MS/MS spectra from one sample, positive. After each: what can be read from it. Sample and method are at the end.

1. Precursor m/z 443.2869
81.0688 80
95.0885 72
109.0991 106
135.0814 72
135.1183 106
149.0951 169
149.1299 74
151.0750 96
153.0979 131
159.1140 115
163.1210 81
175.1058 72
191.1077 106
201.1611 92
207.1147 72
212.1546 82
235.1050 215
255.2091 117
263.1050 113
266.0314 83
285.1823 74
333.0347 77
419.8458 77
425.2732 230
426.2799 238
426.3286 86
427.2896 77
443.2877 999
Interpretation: No confident match or formula. Elutes at 6.4 min.

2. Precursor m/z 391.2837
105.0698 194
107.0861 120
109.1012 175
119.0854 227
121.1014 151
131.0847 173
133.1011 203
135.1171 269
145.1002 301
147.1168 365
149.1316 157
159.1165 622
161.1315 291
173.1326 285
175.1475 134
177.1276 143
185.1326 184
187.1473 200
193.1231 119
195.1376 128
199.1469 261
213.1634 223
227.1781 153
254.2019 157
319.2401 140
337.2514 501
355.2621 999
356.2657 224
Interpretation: C24H39O4+; most likely C24H38O4 as [M+H]+. No structure assigned. Likely class: Steroids and steroid derivatives. Confidence 0.81. Elutes at 4.9 min.
Possible structures (probability): 16% CC(CCC(=O)O)C1CCC2C3CC(=O)C4CC(O)CCC4(C)C3CCC12C as [M+H]+ | 6% 3beta,7beta-Dihydroxychol-5-en-24-oic Acid, CC(CCC(=O)O)C1CCC2C3C(O)C=C4CC(O)CCC4(C)C3CCC12C as [M+H]+ | 4% Muricholic acid, CC(CCC(=O)O)C1CCC2C3C(O)C(O)C4CC(O)CCC4(C)C3CCC12C as [M+H-H2O]+ | 4% 12alpha-hydroxy-3-oxo-5beta-cholan-24-oate, CC(CCC(=O)O)C1CCC2C3CCC4CC(=O)CCC4(C)C3CC(O)C12C as [M+H]+ | 70% other
Peaks: 105.0698 = C8H9+ | 107.0861 = C8H11+ | 109.1012 = C8H13+ | 119.0854 = C9H11+ | 121.1014 = C9H13+ | 131.0847 = C10H11+ | 133.1011 = C10H13+ | 135.1171 = C10H15+ | 145.1002 = C11H13+ | 147.1168 = C11H15+ | 149.1316 = C11H17+ | 159.1165 = C12H15+ | 161.1315 = C12H17+ | 173.1326 = C13H17+ | 175.1475 = C13H19+ | 177.1276 = C12H17O+ | 185.1326 = C14H17+ | 187.1473 = C14H19+ | 193.1231 = C12H17O2+ loss of C12H22O2 | 195.1376 = C12H19O2+ loss of C12H20O2 | 199.1469 = C15H19+ loss of C9H20O4 | 213.1634 = C16H21+ loss of C8H18O4 | 227.1781 = C17H23+ loss of C7H16O4 | 319.2401 = C24H31+ loss of H8O4 | 337.2514 = C24H33O+ loss of 3 H2O | 355.2621 = C24H35O2+ loss of 2 H2O

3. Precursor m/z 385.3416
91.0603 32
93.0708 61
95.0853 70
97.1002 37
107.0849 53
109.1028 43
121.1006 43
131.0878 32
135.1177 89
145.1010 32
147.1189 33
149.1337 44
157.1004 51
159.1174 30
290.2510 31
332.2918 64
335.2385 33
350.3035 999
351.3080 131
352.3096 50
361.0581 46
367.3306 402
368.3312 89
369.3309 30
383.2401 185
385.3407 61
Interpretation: Best ion formula, uncertain: C22H45N2O3+. Confidence 0.72. Elutes at 5.2 min.
Peaks: 93.0708 = C7H9+ | 95.0853 = C7H11+ | 107.0849 = C8H11+ | 121.1006 = C9H13+ | 135.1177 = C10H15+ | 149.1337 = C11H17+ | 157.1004 = C12H13+ | 350.3035 = C22H40NO2+ loss of H2O + NH3 | 367.3306 = C22H43N2O2+ loss of H2O | 385.3407 = C22H45N2O3+ (precursor)

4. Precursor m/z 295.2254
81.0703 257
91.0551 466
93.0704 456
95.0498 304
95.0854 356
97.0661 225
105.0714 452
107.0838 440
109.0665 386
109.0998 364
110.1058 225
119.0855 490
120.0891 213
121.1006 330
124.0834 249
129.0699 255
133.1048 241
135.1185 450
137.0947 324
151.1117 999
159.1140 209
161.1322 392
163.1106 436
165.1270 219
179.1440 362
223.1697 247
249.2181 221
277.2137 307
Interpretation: Ion formula C18H31O3+; adduct and structure open. Confidence 0.99. Elutes at 6.8 min.
Peaks: 81.0703 = C6H9+ | 91.0551 = C7H7+ | 93.0704 = C7H9+ | 95.0498 = C6H7O+ | 95.0854 = C7H11+ | 97.0661 = C6H9O+ loss of C12H22O2 | 109.0998 = C8H13+ loss of C10H18O3 | 119.0855 = C9H11+ loss of C9H20O3 | 121.1006 = C9H13+ loss of C9H18O3 | 129.0699 = C10H9+ loss of C8H22O3 | 151.1117 = C10H15O+ loss of C8H16O2 | 161.1322 = C12H17+ loss of C6H14O3 | 163.1106 = C11H15O+ loss of C7H16O2 | 165.1270 = C11H17O+ loss of C7H14O2 | 179.1440 = C12H19O+ loss of C6H12O2 | 223.1697 = C14H23O2+ loss of C4H8O

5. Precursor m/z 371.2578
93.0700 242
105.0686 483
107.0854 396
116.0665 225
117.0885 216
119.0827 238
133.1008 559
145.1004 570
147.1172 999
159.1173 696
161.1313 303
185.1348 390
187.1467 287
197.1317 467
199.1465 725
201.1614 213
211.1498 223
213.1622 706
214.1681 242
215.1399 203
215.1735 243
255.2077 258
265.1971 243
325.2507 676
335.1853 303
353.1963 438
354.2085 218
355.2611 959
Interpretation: Ion formula C24H35O3+; adduct and structure open. Likely class: Steroids and steroid derivatives. Confidence 1.00. Elutes at 5.8 min.
Possible structures (probability): 28% 3,12-Diketocholanic acid, CC(CCC(=O)O)C1CCC2C3CCC4CC(=O)CCC4(C)C3CC(=O)C12C as [M+H-H2O]+ | 9% 3-alpha-7-beta-12-keto, CC(CCC(=O)O)C1CCC2C3C(O)CC4CC(O)CCC4(C)C3CC(=O)C12C as [M+H-2H2O]+ | 63% other
Peaks: 93.0700 = C7H9+ | 105.0686 = C8H9+ | 107.0854 = C8H11+ | 133.1008 = C10H13+ | 145.1004 = C11H13+ | 147.1172 = C11H15+ | 159.1173 = C12H15+ | 161.1313 = C12H17+ | 187.1467 = C14H19+ loss of C10H16O3 | 197.1317 = C15H17+ loss of C9H18O3 | 199.1465 = C15H19+ loss of C9H16O3 | 211.1498 = C16H19+ loss of C8H16O3 | 213.1622 = C16H21+ loss of C8H14O3 | 265.1971 = C20H25+ loss of C4H10O3 | 325.2507 = C23H33O+ loss of CH2O2

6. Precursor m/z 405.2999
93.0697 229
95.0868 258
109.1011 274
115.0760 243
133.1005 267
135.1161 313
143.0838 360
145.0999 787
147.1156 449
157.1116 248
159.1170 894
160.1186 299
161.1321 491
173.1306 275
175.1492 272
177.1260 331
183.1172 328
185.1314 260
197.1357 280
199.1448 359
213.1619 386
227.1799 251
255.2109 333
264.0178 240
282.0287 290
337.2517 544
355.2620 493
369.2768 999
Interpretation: Ion formula C25H41O4+; adduct and structure open. Likely class: Steroids and steroid derivatives. Confidence 0.99. Elutes at 5.9 min.
Possible structures (probability): 15% 7b-Hydroxy-3-oxo-5b-cholan-24-oate, COC(=O)CCC(C)C1CCC2C3C(O)CC4CC(=O)CCC4(C)C3CCC12C as [M+H]+ | 4% COC(=O)CCC(C)C1CCC2C3CC(=O)C4CC(O)CCC4(C)C3CCC12C as [M+H]+ | 4% COC(=O)CCC(C)C1CCC2C3C(O)C(O)C4CC(O)CCC4(C)C3CCC12C as [M+H-H2O]+ | 77% other
Peaks: 93.0697 = C7H9+ | 95.0868 = C7H11+ | 109.1011 = C8H13+ | 115.0760 = C6H11O2+ | 133.1005 = C10H13+ | 135.1161 = C10H15+ | 145.0999 = C11H13+ | 147.1156 = C11H15+ | 159.1170 = C12H15+ | 161.1321 = C12H17+ | 175.1492 = C13H19+ | 177.1260 = C12H17O+ | 183.1172 = C14H15+ | 185.1314 = C14H17+ | 213.1619 = C16H21+ loss of C9H20O4 | 227.1799 = C17H23+ loss of C8H18O4 | 255.2109 = C19H27+ loss of C6H14O4 | 337.2517 = C24H33O+ loss of CH8O3 | 355.2620 = C24H35O2+ loss of CH6O2 | 369.2768 = C25H37O2+ loss of 2 H2O

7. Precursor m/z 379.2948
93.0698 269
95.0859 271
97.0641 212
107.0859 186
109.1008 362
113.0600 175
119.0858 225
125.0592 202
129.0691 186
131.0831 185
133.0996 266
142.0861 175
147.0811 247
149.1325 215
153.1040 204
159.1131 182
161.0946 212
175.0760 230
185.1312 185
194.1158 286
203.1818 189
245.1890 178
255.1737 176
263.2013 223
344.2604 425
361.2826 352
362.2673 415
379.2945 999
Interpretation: Ion formula C22H39N2O3+; adduct and structure open. Confidence 0.94. Elutes at 4.8 min.
Peaks: 93.0698 = C7H9+ | 95.0859 = C7H11+ | 97.0641 = C6H9O+ | 107.0859 = C8H11+ | 109.1008 = C8H13+ | 113.0600 = C6H9O2+ | 119.0858 = C9H11+ | 125.0592 = C7H9O2+ | 129.0691 = C10H9+ | 142.0861 = C7H12NO2+ | 147.0811 = C10H11O+ | 149.1325 = C11H17+ | 159.1131 = C7H15N2O2+ | 175.0760 = C11H11O2+ | 185.1312 = C14H17+ loss of C8H22N2O3 | 245.1890 = C17H25O+ loss of C5H14N2O2 | 263.2013 = C17H27O2+ loss of C5H12N2O | 344.2604 = C22H34NO2+ loss of H2O + NH3 | 361.2826 = C22H37N2O2+ loss of H2O | 362.2673 = C22H36NO3+ loss of NH3 | 379.2945 = C22H39N2O3+ (precursor)

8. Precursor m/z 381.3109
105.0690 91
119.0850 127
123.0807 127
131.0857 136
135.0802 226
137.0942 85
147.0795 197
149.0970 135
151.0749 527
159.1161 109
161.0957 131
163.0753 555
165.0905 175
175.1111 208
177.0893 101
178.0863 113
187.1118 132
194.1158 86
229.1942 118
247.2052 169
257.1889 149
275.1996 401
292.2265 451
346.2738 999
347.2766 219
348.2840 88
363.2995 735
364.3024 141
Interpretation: Best ion formula, uncertain: C22H41N2O3+. Confidence 0.55. Elutes at 5.2 min.
Peaks: 105.0690 = C8H9+ | 119.0850 = C9H11+ | 123.0807 = C8H11O+ | 131.0857 = C10H11+ | 135.0802 = C9H11O+ | 147.0795 = C10H11O+ | 149.0970 = C10H13O+ | 151.0749 = C9H11O2+ | 159.1161 = C12H15+ | 161.0957 = C11H13O+ | 163.0753 = C10H11O2+ | 165.0905 = C10H13O2+ | 175.1111 = C12H15O+ | 178.0863 = C10H12NO2+ | 187.1118 = C13H15O+ loss of C9H26N2O2 | 247.2052 = C17H27O+ loss of C5H14N2O2 | 292.2265 = C18H30NO2+ loss of C4H11NO | 346.2738 = C22H36NO2+ loss of H2O + NH3 | 363.2995 = C22H39N2O2+ loss of H2O

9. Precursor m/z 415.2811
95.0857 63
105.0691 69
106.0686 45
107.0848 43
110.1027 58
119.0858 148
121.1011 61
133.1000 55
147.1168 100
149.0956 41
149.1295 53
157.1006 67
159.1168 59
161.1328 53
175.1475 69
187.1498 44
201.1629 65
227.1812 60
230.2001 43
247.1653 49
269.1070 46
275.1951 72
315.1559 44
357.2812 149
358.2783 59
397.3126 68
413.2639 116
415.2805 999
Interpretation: C24H40NaO4+; most likely C24H40O4 as [M+Na]+. No structure assigned. Likely class: Steroids and steroid derivatives. Confidence 1.00. Elutes at 6.0 min.
Possible structures for C24H40O4 [M+Na]+ (probability): 20% Deoxycholic acid, CC(CCC(=O)O)C1CCC2C3CCC4CC(O)CCC4(C)C3CC(O)C12C | 9% CC(CCC(=O)O)C1CC(O)C2C3CCC4CC(O)CCC4(C)C3CCC12C | 8% 1beta,3alpha-Dihydroxy-5beta-cholan-24-oic Acid, CC(CCC(=O)O)C1CCC2C3CCC4CC(O)CC(O)C4(C)C3CCC12C | 8% CC(CCC(=O)O)C1CCC2C3CCC4CC(O)CCC4(C)C3C(O)CC12C | 6% Hyodeoxycholic acid, CC(CCC(=O)O)C1CCC2C3CC(O)C4CC(O)CCC4(C)C3CCC12C | 49% other
Peaks: 95.0857 = C7H11+ | 105.0691 = C8H9+ | 107.0848 = C8H11+ | 119.0858 = C9H11+ | 121.1011 = C9H13+ | 147.1168 = C11H15+ | 149.0956 = C10H13O+ | 157.1006 = C12H13+ | 159.1168 = C12H15+ | 161.1328 = C12H17+ | 175.1475 = C13H19+ | 227.1812 = C17H23+ loss of C7H17NaO4 | 247.1653 = C14H24NaO2+ loss of C10H16O2 | 315.1559 = C17H24NaO4+ loss of C7H16 | 357.2812 = C24H37O2+ loss of H3NaO2 | 415.2805 = C24H40NaO4+ (precursor)

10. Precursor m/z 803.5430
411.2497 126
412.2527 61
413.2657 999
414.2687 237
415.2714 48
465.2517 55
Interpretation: Ion formula C48H76NaO8+; adduct and structure open. Likely class: Steroids and steroid derivatives. Confidence 1.00. Elutes at 5.8 min.
Peaks: 465.2517 = C25H37O8+

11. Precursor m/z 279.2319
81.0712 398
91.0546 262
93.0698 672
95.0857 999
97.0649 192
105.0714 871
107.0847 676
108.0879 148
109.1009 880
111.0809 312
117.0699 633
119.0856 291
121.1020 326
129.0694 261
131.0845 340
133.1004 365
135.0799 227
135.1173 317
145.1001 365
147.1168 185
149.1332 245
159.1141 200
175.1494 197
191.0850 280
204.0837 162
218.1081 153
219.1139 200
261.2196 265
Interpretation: Ion formula C18H31O2+; adduct and structure open. Confidence 1.00. Elutes at 5.6 min.
Peaks: 81.0712 = C6H9+ loss of C12H22O2 | 91.0546 = C7H7+ loss of C11H24O2 | 93.0698 = C7H9+ loss of C11H22O2 | 95.0857 = C7H11+ loss of C11H20O2 | 97.0649 = C6H9O+ loss of C12H22O | 107.0847 = C8H11+ loss of C10H20O2 | 109.1009 = C8H13+ loss of C10H18O2 | 111.0809 = C7H11O+ loss of C11H20O | 117.0699 = C9H9+ loss of C9H22O2 | 119.0856 = C9H11+ loss of C9H20O2 | 121.1020 = C9H13+ loss of C9H18O2 | 129.0694 = C10H9+ loss of C8H22O2 | 131.0845 = C10H11+ loss of C8H20O2 | 133.1004 = C10H13+ loss of C8H18O2 | 135.0799 = C9H11O+ loss of C9H20O | 135.1173 = C10H15+ loss of C8H16O2 | 145.1001 = C11H13+ loss of C7H18O2 | 147.1168 = C11H15+ loss of C7H16O2 | 149.1332 = C11H17+ loss of C7H14O2 | 175.1494 = C13H19+ loss of C5H12O2 | 261.2196 = C18H29O+ loss of H2O

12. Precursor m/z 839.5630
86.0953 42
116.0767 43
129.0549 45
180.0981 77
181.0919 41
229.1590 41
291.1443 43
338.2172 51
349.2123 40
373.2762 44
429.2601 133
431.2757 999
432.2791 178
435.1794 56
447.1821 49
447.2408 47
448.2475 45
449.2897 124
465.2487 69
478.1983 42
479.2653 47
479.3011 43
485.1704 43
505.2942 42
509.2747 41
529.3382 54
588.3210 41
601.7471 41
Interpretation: Ion formula C48H80NaO10+; adduct and structure open. Confidence 1.00. Elutes at 5.3 min.
Peaks: 129.0549 = C6H9O3+ | 229.1590 = C16H21O+ | 291.1443 = C13H23O7+ | 349.2123 = C22H30NaO2+ | 373.2762 = C24H37O3+ | 447.2408 = C25H35O7+

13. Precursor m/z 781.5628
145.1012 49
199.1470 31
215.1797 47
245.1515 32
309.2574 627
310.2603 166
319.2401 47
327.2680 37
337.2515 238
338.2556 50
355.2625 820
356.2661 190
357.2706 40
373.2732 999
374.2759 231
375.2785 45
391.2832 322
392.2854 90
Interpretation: Ion formula C48H77O8+; adduct and structure open. Likely class: Steroids and steroid derivatives. Confidence 1.00. Elutes at 5.7 min.
Peaks: 145.1012 = C11H13+ | 215.1797 = C16H23+ | 309.2574 = C23H33+ | 319.2401 = C24H31+ | 337.2515 = C24H33O+ | 355.2625 = C24H35O2+ | 373.2732 = C24H37O3+ | 391.2832 = C24H39O4+

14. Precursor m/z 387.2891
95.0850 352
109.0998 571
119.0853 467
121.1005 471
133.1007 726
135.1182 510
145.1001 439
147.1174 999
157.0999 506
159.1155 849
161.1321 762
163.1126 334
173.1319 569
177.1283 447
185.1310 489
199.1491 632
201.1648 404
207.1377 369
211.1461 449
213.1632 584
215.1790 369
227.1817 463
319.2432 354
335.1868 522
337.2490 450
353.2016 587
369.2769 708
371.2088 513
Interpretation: The ion is best explained as C25H39O3+. Elutes at 5.6 min.
Peaks: 95.0850 = C7H11+ | 109.0998 = C8H13+ | 119.0853 = C9H11+ | 121.1005 = C9H13+ | 133.1007 = C10H13+ | 145.1001 = C11H13+ | 147.1174 = C11H15+ | 157.0999 = C12H13+ | 159.1155 = C12H15+ | 161.1321 = C12H17+ | 163.1126 = C11H15O+ | 173.1319 = C13H17+ | 177.1283 = C12H17O+ | 185.1310 = C14H17+ | 199.1491 = C15H19+ loss of C10H20O3 | 201.1648 = C15H21+ loss of C10H18O3 | 207.1377 = C13H19O2+ loss of C12H20O | 213.1632 = C16H21+ loss of C9H18O3 | 215.1790 = C16H23+ loss of C9H16O3 | 319.2432 = C24H31+ loss of CH8O3 | 369.2769 = C25H37O2+ loss of H2O

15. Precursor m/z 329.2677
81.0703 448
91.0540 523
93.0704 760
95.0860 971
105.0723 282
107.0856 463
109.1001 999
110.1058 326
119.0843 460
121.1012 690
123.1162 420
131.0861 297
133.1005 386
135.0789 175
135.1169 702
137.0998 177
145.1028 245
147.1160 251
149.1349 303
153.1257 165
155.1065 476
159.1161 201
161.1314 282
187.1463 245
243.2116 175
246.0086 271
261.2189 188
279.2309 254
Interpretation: C19H37O4+; most likely C19H36O4 as [M+H]+. No structure assigned. Confidence 0.93. Elutes at 6.5 min.
Possible structures for C19H36O4 [M+H]+ (probability): 6% methyl 8-[3-(2-hydroxyoctyl)oxiran-2-yl]octanoate, CCCCCCC(O)CC1OC1CCCCCCCC(=O)OC | 5% CCCCCC1OC1CCC(O)CCCCCCCC(=O)OC | 4% 8-[3-(8-methoxyoctyl)oxiran-2-yl]octanoic acid, COCCCCCCCCC1OC1CCCCCCCC(=O)O | 3% methyl 8-[3-(8-hydroxyoctyl)oxiran-2-yl]octanoate, COC(=O)CCCCCCCC1OC1CCCCCCCCO | 82% other
Peaks: 81.0703 = C6H9+ | 91.0540 = C7H7+ | 93.0704 = C7H9+ | 95.0860 = C7H11+ | 107.0856 = C8H11+ | 109.1001 = C8H13+ | 119.0843 = C9H11+ | 121.1012 = C9H13+ | 123.1162 = C9H15+ | 131.0861 = C10H11+ loss of C9H26O4 | 133.1005 = C10H13+ loss of C9H24O4 | 135.1169 = C10H15+ loss of C9H22O4 | 147.1160 = C11H15+ loss of C8H22O4 | 155.1065 = C9H15O2+ loss of C10H22O2 | 159.1161 = C12H15+ loss of C7H22O4 | 161.1314 = C12H17+ loss of C7H20O4 | 243.2116 = C18H27+ loss of CH10O4 | 279.2309 = C18H31O2+ loss of CH6O2

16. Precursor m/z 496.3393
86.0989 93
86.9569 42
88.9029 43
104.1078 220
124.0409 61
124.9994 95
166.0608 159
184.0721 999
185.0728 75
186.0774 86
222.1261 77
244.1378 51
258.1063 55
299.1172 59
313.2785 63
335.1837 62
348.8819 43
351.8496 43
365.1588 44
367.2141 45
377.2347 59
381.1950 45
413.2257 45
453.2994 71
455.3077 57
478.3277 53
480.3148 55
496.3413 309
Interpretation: Level 3: LPC 16:0 | C24H50NO7P | [M+H]+. Elutes at 6.5 min.
Peaks: 104.1078 = C5H14NO+ | 124.9994 = C2H6O4P+ | 184.0721 = C5H15NO4P+ | 453.2994 = C22H46O7P+ loss of C2H5N | 478.3277 = C24H49NO6P+ loss of H2O | 496.3413 = C24H51NO7P+ (precursor)

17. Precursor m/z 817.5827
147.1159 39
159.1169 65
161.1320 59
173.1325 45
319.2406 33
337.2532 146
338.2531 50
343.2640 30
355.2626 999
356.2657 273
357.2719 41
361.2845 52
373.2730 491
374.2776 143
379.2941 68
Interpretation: Ion formula C48H81O10+; adduct and structure open. Likely class: Steroids and steroid derivatives. Confidence 1.00. Elutes at 4.9 min.
Possible structures for C24H40O5 [2M+H]+ (probability): 30% cholic acid, CC(CCC(=O)O)C1CCC2C3C(O)CC4CC(O)CCC4(C)C3CC(O)C12C | 70% other
Peaks: 159.1169 = C12H15+ | 161.1320 = C12H17+ | 173.1325 = C13H17+ | 337.2532 = C24H33O+ | 355.2626 = C24H35O2+ | 373.2730 = C24H37O3+

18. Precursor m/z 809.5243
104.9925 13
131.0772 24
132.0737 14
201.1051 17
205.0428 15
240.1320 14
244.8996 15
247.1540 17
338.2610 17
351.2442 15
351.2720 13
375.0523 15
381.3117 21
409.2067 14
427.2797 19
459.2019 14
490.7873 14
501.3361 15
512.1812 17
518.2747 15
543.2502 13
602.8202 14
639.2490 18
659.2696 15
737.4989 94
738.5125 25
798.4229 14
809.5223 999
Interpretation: Not annotated. Elutes at 6.5 min.

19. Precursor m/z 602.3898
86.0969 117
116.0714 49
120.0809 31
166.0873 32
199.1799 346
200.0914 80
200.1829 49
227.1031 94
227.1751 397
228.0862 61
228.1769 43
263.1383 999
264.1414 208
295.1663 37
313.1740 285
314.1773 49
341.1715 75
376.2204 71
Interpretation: C32H52N5O6+; most likely C32H51N5O6 as [M+H]+. No structure assigned. Likely class: Polypeptides. Confidence 0.92. Elutes at 4.4 min.
Possible structures for C32H51N5O6 [M+H]+ (probability): 11% CCC(C)C(N)C(=O)NC(C(=O)NC(C(=O)N1CCCC1C(=O)NC(Cc1ccccc1)C(=O)O)C(C)CC)C(C)CC (in silico) | 89% other
Peaks: 86.0969 = C5H12N+ | 116.0714 = C5H10NO2+ | 199.1799 = C11H23N2O+ | 227.1031 = C10H15N2O4+ | 227.1751 = C12H23N2O2+ | 263.1383 = C14H19N2O3+ | 341.1715 = C16H25N2O6+

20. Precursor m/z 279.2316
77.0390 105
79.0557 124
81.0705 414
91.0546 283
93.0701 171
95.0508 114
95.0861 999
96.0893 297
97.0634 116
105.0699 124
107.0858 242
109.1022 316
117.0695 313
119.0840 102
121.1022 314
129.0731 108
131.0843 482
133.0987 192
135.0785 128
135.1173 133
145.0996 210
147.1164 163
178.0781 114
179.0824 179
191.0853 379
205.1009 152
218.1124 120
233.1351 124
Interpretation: Ion formula C18H31O2+; adduct and structure open. Confidence 0.99. Elutes at 6.6 min.
Peaks: 77.0390 = C6H5+ | 81.0705 = C6H9+ loss of C12H22O2 | 91.0546 = C7H7+ loss of C11H24O2 | 93.0701 = C7H9+ loss of C11H22O2 | 95.0861 = C7H11+ loss of C11H20O2 | 105.0699 = C8H9+ loss of C10H22O2 | 107.0858 = C8H11+ loss of C10H20O2 | 109.1022 = C8H13+ loss of C10H18O2 | 117.0695 = C9H9+ loss of C9H22O2 | 121.1022 = C9H13+ loss of C9H18O2 | 131.0843 = C10H11+ loss of C8H20O2 | 135.1173 = C10H15+ loss of C8H16O2 | 147.1164 = C11H15+ loss of C7H16O2

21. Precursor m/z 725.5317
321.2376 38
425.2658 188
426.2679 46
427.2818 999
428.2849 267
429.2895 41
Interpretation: No confident match or formula. Elutes at 6.7 min.

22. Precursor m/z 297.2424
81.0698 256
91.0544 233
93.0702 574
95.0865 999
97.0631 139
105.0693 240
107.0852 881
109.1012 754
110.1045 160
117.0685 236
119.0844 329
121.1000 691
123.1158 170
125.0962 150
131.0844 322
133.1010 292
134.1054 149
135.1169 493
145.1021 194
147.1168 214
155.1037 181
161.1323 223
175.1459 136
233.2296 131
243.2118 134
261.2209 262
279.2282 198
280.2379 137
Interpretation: Ion formula C18H33O3+; adduct and structure open. Confidence 1.00. Elutes at 5.6 min.
Peaks: 81.0698 = C6H9+ | 91.0544 = C7H7+ | 93.0702 = C7H9+ | 95.0865 = C7H11+ | 105.0693 = C8H9+ loss of C10H24O3 | 107.0852 = C8H11+ loss of C10H22O3 | 109.1012 = C8H13+ loss of C10H20O3 | 117.0685 = C9H9+ loss of C9H24O3 | 119.0844 = C9H11+ loss of C9H22O3 | 121.1000 = C9H13+ loss of C9H20O3 | 123.1158 = C9H15+ loss of C9H18O3 | 125.0962 = C8H13O+ loss of C10H20O2 | 131.0844 = C10H11+ loss of C8H22O3 | 133.1010 = C10H13+ loss of C8H20O3 | 135.1169 = C10H15+ loss of C8H18O3 | 145.1021 = C11H13+ loss of C7H20O3 | 147.1168 = C11H15+ loss of C7H18O3 | 161.1323 = C12H17+ loss of C6H16O3 | 243.2118 = C18H27+ loss of 3 H2O | 261.2209 = C18H29O+ loss of 2 H2O

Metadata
Species: Mus musculus
Acquired on: maXis
Sample: treatment stage: Treatment; treatment: 2FL in drinking water; method: C18 reverse phase, positive ESI LC-MS/MS; material: feces; time: day of treatment: d5
Keywords: Metabolomics
